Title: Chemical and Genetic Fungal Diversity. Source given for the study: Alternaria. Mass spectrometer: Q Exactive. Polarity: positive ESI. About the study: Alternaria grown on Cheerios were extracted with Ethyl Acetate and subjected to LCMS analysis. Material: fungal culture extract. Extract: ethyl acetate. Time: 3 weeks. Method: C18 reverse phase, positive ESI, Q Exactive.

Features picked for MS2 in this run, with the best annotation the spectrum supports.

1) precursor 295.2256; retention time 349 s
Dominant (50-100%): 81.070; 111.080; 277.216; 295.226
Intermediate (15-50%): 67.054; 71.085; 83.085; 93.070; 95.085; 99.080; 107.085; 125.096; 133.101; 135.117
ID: The ion is C18H31O3+.
Annotated peaks: 67.054 C5H7+; 71.085 C5H11+; 81.070 C6H9+; 83.085 C6H11+; 93.070 C7H9+; 95.085 C7H11+; 99.080 C6H11O+; 107.085 C8H11+; 111.080 C7H11O+; 125.096 C8H13O+; 133.101 C10H13+; 135.117 C10H15+; 277.216 C18H29O2+ loss of H2O; 295.226 precursor

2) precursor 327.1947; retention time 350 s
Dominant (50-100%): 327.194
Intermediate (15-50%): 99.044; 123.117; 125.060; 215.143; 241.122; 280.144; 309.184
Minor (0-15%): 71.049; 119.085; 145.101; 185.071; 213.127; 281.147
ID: The ion is C21H27O3+.
Annotated peaks: 71.049 C4H7O+; 99.044 C5H7O2+; 119.085 C9H11+; 123.117 C9H15+; 125.060 C7H9O2+; 145.101 C11H13+; 213.127 C15H17O+; 215.143 C15H19O+; 241.122 C16H17O2+ loss of C5H10O; 309.184 C21H25O2+ loss of H2O; 327.194 precursor

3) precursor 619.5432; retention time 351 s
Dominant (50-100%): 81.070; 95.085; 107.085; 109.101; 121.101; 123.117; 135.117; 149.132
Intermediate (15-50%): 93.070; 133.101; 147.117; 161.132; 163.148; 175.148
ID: Precursor ion composition C43H71O2+; no structure assigned.
Annotated peaks: 81.070 C6H9+; 93.070 C7H9+; 95.085 C7H11+; 107.085 C8H11+; 109.101 C8H13+; 121.101 C9H13+; 123.117 C9H15+; 133.101 C10H13+; 135.117 C10H15+; 147.117 C11H15+; 149.132 C11H17+; 161.132 C12H17+; 163.148 C12H19+; 175.148 C13H19+

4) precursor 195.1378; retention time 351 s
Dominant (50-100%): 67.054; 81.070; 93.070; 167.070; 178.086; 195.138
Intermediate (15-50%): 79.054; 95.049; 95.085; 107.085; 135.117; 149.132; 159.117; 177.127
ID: The ion is C12H19O2+.
Annotated peaks: 67.054 C5H7+; 79.054 C6H7+; 81.070 C6H9+; 93.070 C7H9+; 95.049 C6H7O+; 95.085 C7H11+; 107.085 C8H11+ loss of C4H8O2; 135.117 C10H15+ loss of C2H4O2; 149.132 C11H17+ loss of CH2O2; 159.117 C12H15+ loss of 2 H2O; 177.127 C12H17O+ loss of H2O; 195.138 precursor

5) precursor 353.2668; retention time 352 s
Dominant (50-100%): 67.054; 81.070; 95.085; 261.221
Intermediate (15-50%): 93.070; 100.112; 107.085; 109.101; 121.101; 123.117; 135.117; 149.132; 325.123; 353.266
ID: [M+H]+ of MG 18:3, C21H36O4.
Annotated peaks: 67.054 C5H7+; 81.070 C6H9+; 93.070 C7H9+; 95.085 C7H11+; 107.085 C8H11+; 109.101 C8H13+; 121.101 C9H13+; 123.117 C9H15+; 135.117 C10H15+; 149.132 C11H17+; 261.221 C18H29O+ loss of C3H8O3; 353.266 precursor

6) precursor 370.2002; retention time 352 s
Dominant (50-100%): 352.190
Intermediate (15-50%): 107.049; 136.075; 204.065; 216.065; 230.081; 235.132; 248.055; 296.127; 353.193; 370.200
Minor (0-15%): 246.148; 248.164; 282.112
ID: The ion is C22H28NO4+.
Annotated peaks: 107.049 C7H7O+; 136.075 C8H10NO+; 204.065 C11H10NO3+; 216.065 C12H10NO3+; 230.081 C13H12NO3+; 235.132 C14H19O3+; 246.148 C15H20NO2+; 248.164 C15H22NO2+; 282.112 C17H16NO3+ loss of C5H12O; 296.127 C18H18NO3+ loss of C4H10O; 352.190 C22H26NO3+ loss of H2O; 370.200 precursor

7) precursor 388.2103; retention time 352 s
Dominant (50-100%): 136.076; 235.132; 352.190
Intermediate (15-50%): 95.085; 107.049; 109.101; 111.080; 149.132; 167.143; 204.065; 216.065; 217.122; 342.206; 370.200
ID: The ion is C22H30NO5+.
Annotated peaks: 95.085 C7H11+; 107.049 C7H7O+; 109.101 C8H13+; 111.080 C7H11O+; 136.076 C8H10NO+; 149.132 C11H17+; 167.143 C11H19O+; 204.065 C11H10NO3+; 216.065 C12H10NO3+; 217.122 C14H17O2+; 235.132 C14H19O3+; 342.206 C21H28NO3+ loss of CH2O2; 352.190 C22H26NO3+ loss of 2 H2O; 370.200 C22H28NO4+ loss of H2O

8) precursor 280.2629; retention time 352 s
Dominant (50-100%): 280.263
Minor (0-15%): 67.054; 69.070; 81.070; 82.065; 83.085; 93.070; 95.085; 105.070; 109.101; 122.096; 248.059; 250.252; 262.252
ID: The ion is C18H34NO+.
Annotated peaks: 67.054 C5H7+; 69.070 C5H9+; 81.070 C6H9+; 82.065 C5H8N+; 83.085 C6H11+; 93.070 C7H9+; 95.085 C7H11+; 105.070 C8H9+; 109.101 C8H13+; 122.096 C8H12N+; 250.252 C17H32N+ loss of CH2O; 262.252 C18H32N+ loss of H2O; 280.263 precursor

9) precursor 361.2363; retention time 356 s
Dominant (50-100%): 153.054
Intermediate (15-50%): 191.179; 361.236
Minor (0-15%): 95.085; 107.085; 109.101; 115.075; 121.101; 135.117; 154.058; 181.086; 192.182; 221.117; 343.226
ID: C22H33O4+; most likely C22H32O4 as [M+H]+. No structure assigned.
Annotated peaks: 153.054 C8H9O3+; 191.179 C14H23+; 343.226 C22H31O3+ loss of H2O; 361.236 precursor

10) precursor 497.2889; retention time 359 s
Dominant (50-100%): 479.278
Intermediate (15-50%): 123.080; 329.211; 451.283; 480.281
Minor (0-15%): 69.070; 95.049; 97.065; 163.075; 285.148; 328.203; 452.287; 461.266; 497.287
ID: The ion is C30H41O6+.
Annotated peaks: 69.070 C5H9+; 95.049 C6H7O+; 97.065 C6H9O+; 123.080 C8H11O+; 163.075 C10H11O2+; 285.148 C18H21O3+; 328.203 C21H28O3+•; 329.211 C21H29O3+; 451.283 C29H39O4+ loss of CH2O2; 479.278 C30H39O5+ loss of H2O; 497.287 precursor

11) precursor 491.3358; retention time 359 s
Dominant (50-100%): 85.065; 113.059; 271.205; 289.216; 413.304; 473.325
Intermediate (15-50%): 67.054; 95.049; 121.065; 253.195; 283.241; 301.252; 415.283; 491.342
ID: The ion is C29H47O6+.
Annotated peaks: 67.054 C5H7+; 85.065 C5H9O+; 95.049 C6H7O+; 113.059 C6H9O2+; 121.065 C8H9O+; 253.195 C19H25+; 271.205 C19H27O+; 283.241 C21H31+; 289.216 C19H29O2+; 301.252 C21H33O+; 413.304 C27H41O3+ loss of C2H6O3; 415.283 C26H39O4+ loss of C3H8O2; 473.325 C29H45O5+ loss of H2O

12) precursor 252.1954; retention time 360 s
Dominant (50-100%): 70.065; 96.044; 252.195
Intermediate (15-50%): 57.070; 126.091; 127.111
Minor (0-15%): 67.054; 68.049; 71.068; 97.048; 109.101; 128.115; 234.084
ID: The ion is C15H26NO2+.
Annotated peaks: 57.070 C4H9+; 70.065 C4H8N+; 96.044 C5H6NO+; 109.101 C8H13+; 126.091 C7H12NO+; 127.111 C8H15O+; 252.195 precursor

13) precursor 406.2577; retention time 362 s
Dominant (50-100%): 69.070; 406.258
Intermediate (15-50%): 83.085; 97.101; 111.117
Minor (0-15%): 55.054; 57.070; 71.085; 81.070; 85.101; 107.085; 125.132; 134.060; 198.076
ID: The ion is C23H36NO5+.
Annotated peaks: 55.054 C4H7+; 57.070 C4H9+; 69.070 C5H9+; 71.085 C5H11+; 81.070 C6H9+; 83.085 C6H11+; 85.101 C6H13+; 97.101 C7H13+; 107.085 C8H11+; 111.117 C8H15+; 125.132 C9H17+; 134.060 C8H8NO+; 198.076 C9H12NO4+; 406.258 precursor

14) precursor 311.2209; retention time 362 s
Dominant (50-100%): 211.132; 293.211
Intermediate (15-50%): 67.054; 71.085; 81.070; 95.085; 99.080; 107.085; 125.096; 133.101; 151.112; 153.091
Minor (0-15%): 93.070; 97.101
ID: The ion is C18H31O4+.
Annotated peaks: 67.054 C5H7+; 71.085 C5H11+; 81.070 C6H9+; 93.070 C7H9+; 95.085 C7H11+; 97.101 C7H13+; 99.080 C6H11O+; 107.085 C8H11+; 125.096 C8H13O+; 133.101 C10H13+; 151.112 C10H15O+; 153.091 C9H13O2+; 211.132 C12H19O3+; 293.211 C18H29O3+ loss of H2O

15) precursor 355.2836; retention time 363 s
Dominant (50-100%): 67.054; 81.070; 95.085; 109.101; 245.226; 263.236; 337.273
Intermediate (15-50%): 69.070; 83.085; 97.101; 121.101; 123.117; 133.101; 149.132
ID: The ion is C21H39O4+.
Annotated peaks: 67.054 C5H7+; 69.070 C5H9+; 81.070 C6H9+; 83.085 C6H11+; 95.085 C7H11+; 97.101 C7H13+; 109.101 C8H13+; 121.101 C9H13+; 123.117 C9H15+; 133.101 C10H13+; 149.132 C11H17+; 245.226 C18H29+; 263.236 C18H31O+ loss of C3H8O3; 337.273 C21H37O3+ loss of H2O

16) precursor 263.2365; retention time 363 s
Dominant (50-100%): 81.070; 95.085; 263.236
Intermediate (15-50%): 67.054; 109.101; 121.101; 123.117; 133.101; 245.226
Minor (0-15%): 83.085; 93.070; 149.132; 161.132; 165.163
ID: The ion is C18H31O+.
Annotated peaks: 67.054 C5H7+; 81.070 C6H9+; 83.085 C6H11+; 93.070 C7H9+; 95.085 C7H11+; 109.101 C8H13+; 121.101 C9H13+; 123.117 C9H15+; 133.101 C10H13+; 149.132 C11H17+; 161.132 C12H17+; 165.163 C12H21+ loss of C6H10O; 245.226 C18H29+ loss of H2O; 263.236 precursor

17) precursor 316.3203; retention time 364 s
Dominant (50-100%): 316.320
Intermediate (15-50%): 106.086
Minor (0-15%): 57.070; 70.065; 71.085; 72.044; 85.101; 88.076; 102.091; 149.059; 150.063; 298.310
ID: The ion is C19H42NO2+.
Annotated peaks: 57.070 C4H9+; 71.085 C5H11+; 85.101 C6H13+; 316.320 precursor

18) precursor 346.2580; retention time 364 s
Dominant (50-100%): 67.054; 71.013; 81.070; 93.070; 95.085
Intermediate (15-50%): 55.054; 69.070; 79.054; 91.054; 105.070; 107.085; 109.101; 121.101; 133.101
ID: The ion is C18H36NO5+.
Annotated peaks: 55.054 C4H7+; 67.054 C5H7+; 69.070 C5H9+; 71.013 C3H3O2+; 79.054 C6H7+; 81.070 C6H9+; 91.054 C7H7+; 93.070 C7H9+; 95.085 C7H11+; 105.070 C8H9+; 107.085 C8H11+; 109.101 C8H13+; 121.101 C9H13+; 133.101 C10H13+

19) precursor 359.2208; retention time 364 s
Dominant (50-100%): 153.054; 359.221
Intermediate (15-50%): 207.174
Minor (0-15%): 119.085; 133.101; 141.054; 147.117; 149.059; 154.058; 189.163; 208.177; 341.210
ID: The ion is C22H31O4+. Class: Prenol lipids.
Annotated peaks: 149.059 C9H9O2+; 153.054 C8H9O3+; 189.163 C14H21+; 207.174 C14H23O+; 341.210 C22H29O3+ loss of H2O; 359.221 precursor

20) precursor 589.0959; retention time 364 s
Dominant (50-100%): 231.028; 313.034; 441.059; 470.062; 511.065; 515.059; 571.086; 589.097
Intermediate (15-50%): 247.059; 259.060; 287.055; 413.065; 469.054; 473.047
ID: The ion is C30H21O13+. Class: Naphthopyrans.
Annotated peaks: 231.028 C12H7O5+; 247.059 C13H11O5+; 259.060 C14H11O5+; 287.055 C15H11O6+; 313.034 C16H9O7+; 413.065 C24H13O7+; 441.059 C25H13O8+; 470.062 C26H14O9+•; 511.065 C28H15O10+ loss of C2H6O3; 515.059 C27H15O11+ loss of C3H6O2; 571.086 C30H19O12+ loss of H2O; 589.097 precursor

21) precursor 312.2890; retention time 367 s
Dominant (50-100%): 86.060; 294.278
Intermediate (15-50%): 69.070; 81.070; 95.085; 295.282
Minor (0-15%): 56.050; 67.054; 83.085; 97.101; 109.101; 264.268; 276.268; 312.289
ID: The ion is C19H38NO2+.
Annotated peaks: 56.050 C3H6N+; 67.054 C5H7+; 69.070 C5H9+; 81.070 C6H9+; 83.085 C6H11+; 86.060 C4H8NO+; 95.085 C7H11+; 97.101 C7H13+; 109.101 C8H13+; 264.268 C18H34N+ loss of CH4O2; 276.268 C19H34N+ loss of 2 H2O; 294.278 C19H36NO+ loss of H2O; 312.289 precursor

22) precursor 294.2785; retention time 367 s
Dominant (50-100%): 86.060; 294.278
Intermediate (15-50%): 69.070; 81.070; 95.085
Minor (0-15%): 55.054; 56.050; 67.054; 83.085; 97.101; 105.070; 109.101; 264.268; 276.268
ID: The ion is C19H36NO+.
Annotated peaks: 55.054 C4H7+; 56.050 C3H6N+; 67.054 C5H7+; 69.070 C5H9+; 81.070 C6H9+; 83.085 C6H11+; 86.060 C4H8NO+; 95.085 C7H11+; 97.101 C7H13+; 105.070 C8H9+; 109.101 C8H13+; 264.268 C18H34N+ loss of CH2O; 276.268 C19H34N+ loss of H2O; 294.278 precursor

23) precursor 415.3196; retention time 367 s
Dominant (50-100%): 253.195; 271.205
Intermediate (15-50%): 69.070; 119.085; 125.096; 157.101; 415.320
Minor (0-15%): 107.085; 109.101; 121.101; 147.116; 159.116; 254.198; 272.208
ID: [M+H]+ of diosgenin (C27H42O3); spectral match. C1CC(O)CC2=CCC3C(CCC4(C)C3CC3OC5(CCC(C)CO5)C(C)C34)C12C. (Lipids and lipid-like molecules / Prenol lipids).
Annotated peaks: 107.085 C8H11+; 109.101 C8H13+; 119.085 C9H11+; 121.101 C9H13+; 125.096 C8H13O+; 147.116 C11H15+; 157.101 C12H13+; 159.116 C12H15+; 253.195 C19H25+; 271.205 C19H27O+; 415.320 precursor

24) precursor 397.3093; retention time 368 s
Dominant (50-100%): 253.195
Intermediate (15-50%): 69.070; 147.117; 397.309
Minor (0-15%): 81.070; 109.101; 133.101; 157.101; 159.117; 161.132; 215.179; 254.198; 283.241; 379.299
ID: The ion is C27H41O2+.
Annotated peaks: 69.070 C5H9+; 81.070 C6H9+; 109.101 C8H13+; 133.101 C10H13+; 147.117 C11H15+; 157.101 C12H13+; 159.117 C12H15+; 161.132 C12H17+; 215.179 C16H23+; 253.195 C19H25+; 283.241 C21H31+; 379.299 C27H39O+ loss of H2O; 397.309 precursor

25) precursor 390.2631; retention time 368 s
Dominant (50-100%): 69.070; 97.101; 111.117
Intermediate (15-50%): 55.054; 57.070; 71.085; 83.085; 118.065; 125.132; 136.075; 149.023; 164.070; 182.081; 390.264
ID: C23H36NO4+; most likely C23H35NO4 as [M+H]+. No structure assigned.
Annotated peaks: 55.054 C4H7+; 57.070 C4H9+; 69.070 C5H9+; 71.085 C5H11+; 83.085 C6H11+; 97.101 C7H13+; 111.117 C8H15+; 118.065 C8H8N+; 125.132 C9H17+; 136.075 C8H10NO+; 149.023 C8H5O3+; 164.070 C9H10NO2+; 182.081 C9H12NO3+; 390.264 precursor

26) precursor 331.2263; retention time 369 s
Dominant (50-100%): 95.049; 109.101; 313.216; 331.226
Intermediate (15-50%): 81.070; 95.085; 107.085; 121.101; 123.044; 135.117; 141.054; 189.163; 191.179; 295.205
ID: The ion is C21H31O3+. Class: Prenol lipids.
Annotated peaks: 81.070 C6H9+; 95.049 C6H7O+; 95.085 C7H11+; 107.085 C8H11+; 109.101 C8H13+; 121.101 C9H13+; 123.044 C7H7O2+; 135.117 C10H15+; 141.054 C7H9O3+; 189.163 C14H21+; 191.179 C14H23+; 295.205 C21H27O+ loss of 2 H2O; 313.216 C21H29O2+ loss of H2O; 331.226 precursor

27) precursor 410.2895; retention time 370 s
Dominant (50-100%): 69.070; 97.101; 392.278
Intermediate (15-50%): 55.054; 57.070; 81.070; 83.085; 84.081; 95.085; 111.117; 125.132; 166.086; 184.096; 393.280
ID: C23H40NO5+; most likely C23H39NO5 as [M+H]+. No structure assigned.
Annotated peaks: 55.054 C4H7+; 57.070 C4H9+; 69.070 C5H9+; 81.070 C6H9+; 83.085 C6H11+; 84.081 C5H10N+; 95.085 C7H11+; 97.101 C7H13+; 111.117 C8H15+; 125.132 C9H17+; 166.086 C9H12NO2+; 184.096 C9H14NO3+; 392.278 C23H38NO4+ loss of H2O

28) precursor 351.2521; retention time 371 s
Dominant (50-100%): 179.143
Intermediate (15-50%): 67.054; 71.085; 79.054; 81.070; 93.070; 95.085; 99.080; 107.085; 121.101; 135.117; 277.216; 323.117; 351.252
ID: The ion is C21H35O4+.
Annotated peaks: 67.054 C5H7+; 71.085 C5H11+; 79.054 C6H7+; 81.070 C6H9+; 93.070 C7H9+; 95.085 C7H11+; 99.080 C6H11O+; 107.085 C8H11+; 121.101 C9H13+; 135.117 C10H15+; 179.143 C12H19O+; 277.216 C18H29O2+ loss of C3H6O2; 351.252 precursor

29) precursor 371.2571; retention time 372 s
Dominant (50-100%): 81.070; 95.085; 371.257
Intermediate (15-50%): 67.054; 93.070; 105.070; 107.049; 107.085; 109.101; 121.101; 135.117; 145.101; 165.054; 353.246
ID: The ion is C24H35O3+.
Annotated peaks: 67.054 C5H7+; 81.070 C6H9+; 93.070 C7H9+; 95.085 C7H11+; 105.070 C8H9+; 107.049 C7H7O+; 107.085 C8H11+; 109.101 C8H13+; 121.101 C9H13+; 135.117 C10H15+; 145.101 C11H13+; 165.054 C9H9O3+; 353.246 C24H33O2+ loss of H2O; 371.257 precursor

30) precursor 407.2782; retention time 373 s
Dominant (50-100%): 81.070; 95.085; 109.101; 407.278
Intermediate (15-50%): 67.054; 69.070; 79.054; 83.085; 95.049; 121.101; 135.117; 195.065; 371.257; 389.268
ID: Ion formula probably C24H39O5+.
Annotated peaks: 67.054 C5H7+; 69.070 C5H9+; 79.054 C6H7+; 81.070 C6H9+; 83.085 C6H11+; 95.049 C6H7O+; 95.085 C7H11+; 109.101 C8H13+; 121.101 C9H13+; 135.117 C10H15+; 195.065 C10H11O4+; 371.257 C24H35O3+ loss of 2 H2O; 389.268 C24H37O4+ loss of H2O; 407.278 precursor
